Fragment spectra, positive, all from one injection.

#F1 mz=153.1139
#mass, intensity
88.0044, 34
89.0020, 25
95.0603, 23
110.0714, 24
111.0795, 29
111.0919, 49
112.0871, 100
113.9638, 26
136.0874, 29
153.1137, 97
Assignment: Composition C7H13N4+; not identified further. Retention time: 6.9 min.
Annotated peaks: 153.1137 C7H13N4+ precursor | 136.0874 C7H10N3+ (loss of NH3) | 112.0871 C5H10N3+ (loss of C2H3N) | 111.0919 C6H11N2+ (loss of CH2N2) | 110.0714 C5H8N3+ (loss of C2H5N) | 95.0603 C5H7N2+ (loss of C2H6N2)

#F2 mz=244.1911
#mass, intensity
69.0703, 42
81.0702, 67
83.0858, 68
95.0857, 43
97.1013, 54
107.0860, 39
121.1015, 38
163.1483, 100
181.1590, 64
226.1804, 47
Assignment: C13H26NO3+; most likely C13H25NO3 as [M+H]+. No structure assigned. Likely class: Fatty Acyls. Retention time: 6.9 min.
Annotated peaks: 226.1804 C13H24NO2+ (loss of H2O) | 181.1590 C12H21O+ (loss of CH5NO2) | 163.1483 C12H19+ (loss of CH7NO3) | 121.1015 C9H13+ | 107.0860 C8H11+ | 97.1013 C7H13+ | 95.0857 C7H11+ | 83.0858 C6H11+ | 81.0702 C6H9+ | 69.0703 C5H9+
Candidates for C13H25NO3 [M+H]+, with the chance of each: 13-amino-13-oxotridecanoic acid, NC(=O)CCCCCCCCCCCC(=O)O (in silico) 0.13 | other 0.87

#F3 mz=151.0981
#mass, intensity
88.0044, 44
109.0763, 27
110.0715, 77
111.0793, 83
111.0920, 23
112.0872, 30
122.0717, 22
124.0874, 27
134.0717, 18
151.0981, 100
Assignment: Composition C7H11N4+; not identified further. Retention time: 7.1 min.
Annotated peaks: 151.0981 C7H11N4+ precursor | 134.0717 C7H8N3+ (loss of NH3) | 124.0874 C6H10N3+ (loss of HCN) | 122.0717 C6H8N3+ (loss of CH3N) | 112.0872 C5H10N3+ (loss of C2HN) | 111.0920 C6H11N2+ (loss of CN2) | 110.0715 C5H8N3+ (loss of C2H3N) | 109.0763 C6H9N2+ (loss of CH2N2)

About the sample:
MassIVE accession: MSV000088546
